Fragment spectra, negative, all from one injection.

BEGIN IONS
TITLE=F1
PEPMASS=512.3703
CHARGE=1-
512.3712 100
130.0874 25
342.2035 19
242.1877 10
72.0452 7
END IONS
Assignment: Ion C27H50N3O6-, likely [M-H]- of C27H51N3O6; structure open. Confidence 0.98.
Peaks:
  512.3712 C27H50N3O6- (precursor)
  342.2035 C16H28N3O5-
  242.1877 C12H24N3O2-
  130.0874 C6H12NO2-
  72.0452 C3H6NO-

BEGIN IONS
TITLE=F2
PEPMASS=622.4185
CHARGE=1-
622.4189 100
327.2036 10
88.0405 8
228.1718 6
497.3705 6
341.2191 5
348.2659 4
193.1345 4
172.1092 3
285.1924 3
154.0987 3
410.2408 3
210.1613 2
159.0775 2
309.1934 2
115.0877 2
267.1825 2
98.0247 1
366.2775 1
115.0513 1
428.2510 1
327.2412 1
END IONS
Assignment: Ion C32H56N5O7-, likely [M-H]- of C32H57N5O7; structure open. Confidence 1.00.
Peaks:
  622.4189 C32H56N5O7- (precursor)
  497.3705 C26H49N4O5-
  428.2510 C19H34N5O6-
  410.2408 C19H32N5O5-
  348.2659 C20H34N3O2-
  341.2191 C16H29N4O4-
  327.2412 C16H31N4O3-
  327.2036 C15H27N4O4-
  309.1934 C15H25N4O3-
  285.1924 C13H25N4O3-
  267.1825 C13H23N4O2-
  228.1718 C11H22N3O2-
  210.1613 C11H20N3O-
  193.1345 C11H17N2O-
  172.1092 C7H14N3O2-
  159.0775 C6H11N2O3-
  154.0987 C7H12N3O-
  115.0877 C5H11N2O-
  115.0513 C4H7N2O2-
  98.0247 C4H4NO2-
  88.0405 C3H6NO2-

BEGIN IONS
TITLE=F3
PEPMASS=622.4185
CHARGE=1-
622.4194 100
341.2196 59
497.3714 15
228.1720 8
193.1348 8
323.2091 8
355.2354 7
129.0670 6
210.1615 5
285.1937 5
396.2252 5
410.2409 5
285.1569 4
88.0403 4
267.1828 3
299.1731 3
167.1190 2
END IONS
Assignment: Ion C32H56N5O7-, likely [M-H]- of C32H57N5O7; structure open. Confidence 0.96.
Peaks:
  622.4194 C32H56N5O7- (precursor)
  497.3714 C26H49N4O5-
  410.2409 C19H32N5O5-
  396.2252 C18H30N5O5-
  355.2354 C17H31N4O4-
  341.2196 C16H29N4O4-
  323.2091 C16H27N4O3-
  299.1731 C13H23N4O4-
  285.1937 C13H25N4O3-
  285.1569 C12H21N4O4-
  267.1828 C13H23N4O2-
  228.1720 C11H22N3O2-
  210.1615 C11H20N3O-
  193.1348 C11H17N2O-
  129.0670 C5H9N2O2-
  88.0403 C3H6NO2-

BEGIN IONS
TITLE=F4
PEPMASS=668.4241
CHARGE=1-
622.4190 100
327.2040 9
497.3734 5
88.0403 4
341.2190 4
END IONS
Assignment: Ion formula C33H58N5O9-; adduct and structure open. Class: Peptidomimetics. Confidence 1.00.
Peaks:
  622.4190 C32H56N5O7- loss of CH2O2
  327.2040 C15H27N4O4-

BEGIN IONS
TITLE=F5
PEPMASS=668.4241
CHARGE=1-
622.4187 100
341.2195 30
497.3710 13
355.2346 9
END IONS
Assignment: Ion formula C33H58N5O9-; adduct and structure open. Class: Peptidomimetics. Confidence 1.00.
Peaks:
  622.4187 C32H56N5O7- loss of CH2O2
  341.2195 C16H29N4O4-
